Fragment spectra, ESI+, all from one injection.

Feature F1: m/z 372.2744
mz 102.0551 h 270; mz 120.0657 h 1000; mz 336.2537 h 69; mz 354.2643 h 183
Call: Level 3: related to the [M+H]+ ion of Thr-C15:0, CCCCCCCCCCCCCCC(=O)NC(C(=O)O)C(C)O, with +CO (+27.9949 Da). Ion C20H38NO5+, neutral C20H37NO5. The link is tentative. It comes off at 349 s.
Assigned peaks: 102.0551 C4H8NO2+; 336.2537 C20H34NO3+ (2 H2O lost); 354.2643 C20H36NO4+ (H2O lost)

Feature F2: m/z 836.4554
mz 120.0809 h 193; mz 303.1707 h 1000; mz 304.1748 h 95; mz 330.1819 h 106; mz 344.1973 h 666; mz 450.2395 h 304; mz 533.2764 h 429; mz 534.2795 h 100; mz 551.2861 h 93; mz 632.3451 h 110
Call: Likely formula C43H61N7O10 ([M+H]+, ion C43H62N7O10+). (p = 0.97). It comes off at 352 s.
Assigned peaks: 303.1707 C17H23N2O3+; 330.1819 C18H24N3O3+; 344.1973 C19H26N3O3+

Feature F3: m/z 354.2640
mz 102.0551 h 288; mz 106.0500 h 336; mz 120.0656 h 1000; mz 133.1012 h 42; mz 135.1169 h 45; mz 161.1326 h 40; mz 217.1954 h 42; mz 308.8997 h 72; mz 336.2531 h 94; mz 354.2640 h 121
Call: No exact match. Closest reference: FA 15:1 amide of threonine ([M+H]+ 342.2639), shifted by +12.0000 (+C). Formula C20H35NO4, [M+H]+. The formula is firmer than the structure. Co-elutes with F1, which gives this ion as a fragment: possibly formed in the source. It comes off at 352 s.
Assigned peaks: 102.0551 C4H8NO2+; 133.1012 C10H13+; 135.1169 C10H15+; 161.1326 C12H17+ (C8H19NO4 lost); 217.1954 C16H25+ (C4H11NO4 lost); 336.2531 C20H34NO3+ (H2O lost); 354.2640 C20H36NO4+ precursor

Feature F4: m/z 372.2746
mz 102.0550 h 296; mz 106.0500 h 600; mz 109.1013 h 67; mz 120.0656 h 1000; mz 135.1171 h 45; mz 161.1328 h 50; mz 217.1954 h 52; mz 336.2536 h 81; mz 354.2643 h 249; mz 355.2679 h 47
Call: Likely formula C20H37NO5 ([M+H]+, ion C20H38NO5+). Likely class: Carboxylic acids and derivatives. (p = 0.94). It comes off at 355 s.
Assigned peaks: 102.0550 C4H8NO2+; 106.0500 C3H8NO3+; 109.1013 C8H13+; 135.1171 C10H15+; 161.1328 C12H17+; 336.2536 C20H34NO3+ (2 H2O lost); 354.2643 C20H36NO4+ (H2O lost)
Chance of each structure for C20H37NO5 [M+H]+: CCCCCCCCC(=O)CCCCCCC(=O)NC(C(=O)O)C(C)O (in silico) (5%); none of these (95%)

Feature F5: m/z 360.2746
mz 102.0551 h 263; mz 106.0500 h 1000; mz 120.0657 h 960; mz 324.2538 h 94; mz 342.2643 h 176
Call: Likely formula C19H37NO5 ([M+H]+, ion C19H38NO5+). Likely class: Carboxylic acids and derivatives. (p = 1.00). It comes off at 358 s.
Assigned peaks: 102.0551 C4H8NO2+; 106.0500 C3H8NO3+; 324.2538 C19H34NO3+ (2 H2O lost); 342.2643 C19H36NO4+ (H2O lost)

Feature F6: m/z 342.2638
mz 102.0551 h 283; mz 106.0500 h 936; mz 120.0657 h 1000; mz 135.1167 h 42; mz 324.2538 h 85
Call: Composition C19H36NO4+; not identified further. (p = 1.00) Possibly an in-source product of F5. It comes off at 358 s.
Assigned peaks: 102.0551 C4H8NO2+; 106.0500 C3H8NO3+; 135.1167 C10H15+; 324.2538 C19H34NO3+ (H2O lost)

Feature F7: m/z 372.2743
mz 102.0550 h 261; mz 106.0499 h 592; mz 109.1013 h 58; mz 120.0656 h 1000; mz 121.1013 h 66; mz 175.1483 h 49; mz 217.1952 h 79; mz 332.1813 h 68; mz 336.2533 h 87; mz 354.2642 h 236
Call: Likely formula C20H37NO5 ([M+H]+, ion C20H38NO5+). Likely class: Carboxylic acids and derivatives. (p = 0.93). It comes off at 361 s.
Assigned peaks: 102.0550 C4H8NO2+; 106.0499 C3H8NO3+; 109.1013 C8H13+; 121.1013 C9H13+; 175.1483 C13H19+ (C7H19NO5 lost); 336.2533 C20H34NO3+ (2 H2O lost); 354.2642 C20H36NO4+ (H2O lost)
Chance of each structure for C20H37NO5 [M+H]+: CCCCCCCCC(=O)CCCCCCC(=O)NC(C(=O)O)C(C)O (in silico) (5%); none of these (95%)

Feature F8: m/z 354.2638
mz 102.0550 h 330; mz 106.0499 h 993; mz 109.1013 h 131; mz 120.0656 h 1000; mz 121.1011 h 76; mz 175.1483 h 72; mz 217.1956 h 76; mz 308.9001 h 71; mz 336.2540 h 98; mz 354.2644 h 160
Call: Composition C20H36NO4+; not identified further. (p = 1.00) Co-elutes with F7, which gives this ion as a fragment: possibly formed in the source. It comes off at 362 s.
Assigned peaks: 102.0550 C4H8NO2+; 106.0499 C3H8NO3+; 109.1013 C8H13+; 121.1011 C9H13+; 175.1483 C13H19+ (C7H17NO4 lost); 217.1956 C16H25+ (C4H11NO4 lost); 336.2540 C20H34NO3+ (H2O lost); 354.2644 C20H36NO4+ precursor

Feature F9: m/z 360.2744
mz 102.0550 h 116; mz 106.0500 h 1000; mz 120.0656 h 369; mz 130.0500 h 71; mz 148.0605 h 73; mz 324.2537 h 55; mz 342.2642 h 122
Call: Likely formula C19H37NO5 ([M+H]+, ion C19H38NO5+). Likely class: Carboxylic acids and derivatives. (p = 1.00). It comes off at 364 s.
Assigned peaks: 102.0550 C4H8NO2+; 106.0500 C3H8NO3+; 130.0500 C5H8NO3+; 148.0605 C5H10NO4+; 324.2537 C19H34NO3+ (2 H2O lost); 342.2642 C19H36NO4+ (H2O lost)

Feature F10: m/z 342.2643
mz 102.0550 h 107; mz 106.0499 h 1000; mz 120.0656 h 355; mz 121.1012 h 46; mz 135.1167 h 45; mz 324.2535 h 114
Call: Composition C19H36NO4+; not identified further. (p = 1.00). It comes off at 364 s.
Assigned peaks: 102.0550 C4H8NO2+; 106.0499 C3H8NO3+; 121.1012 C9H13+; 135.1167 C10H15+; 324.2535 C19H34NO3+ (H2O lost)

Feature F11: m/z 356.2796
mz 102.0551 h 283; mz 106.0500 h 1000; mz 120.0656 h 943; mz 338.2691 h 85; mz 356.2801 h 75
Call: Composition C20H38NO4+; not identified further. Likely class: Carboxylic acids and derivatives. (p = 1.00). It comes off at 367 s.
Assigned peaks: 102.0551 C4H8NO2+; 106.0500 C3H8NO3+; 338.2691 C20H36NO3+ (H2O lost); 356.2801 C20H38NO4+ precursor

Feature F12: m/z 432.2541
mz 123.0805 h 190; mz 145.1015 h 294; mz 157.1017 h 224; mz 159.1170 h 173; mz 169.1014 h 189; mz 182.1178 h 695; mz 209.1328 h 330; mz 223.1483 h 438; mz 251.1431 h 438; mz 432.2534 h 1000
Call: Ion formula probably C28H34NO3+. (p = 0.79). It comes off at 387 s.
Assigned peaks: 123.0805 C8H11O+; 145.1015 C11H13+; 157.1017 C12H13+; 159.1170 C12H15+; 169.1014 C13H13+; 182.1178 C10H16NO2+; 209.1328 C16H17+; 223.1483 C17H19+; 251.1431 C18H19O+ (C10H15NO2 lost); 432.2534 C28H34NO3+ precursor

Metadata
Organism: Roseateles sp. YR242
Acquired on: Q Exactive
Study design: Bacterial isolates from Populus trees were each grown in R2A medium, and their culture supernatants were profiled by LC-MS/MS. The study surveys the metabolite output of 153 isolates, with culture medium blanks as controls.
Extract: methanol-water (1:1)
Medium: R2A
Strain: Roseateles sp. YR242
Method: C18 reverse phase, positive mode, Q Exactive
Material: culture supernatant
Project: Populus trees 153 microbial isolates
Keywords: Populus tree, Plant-microbiome
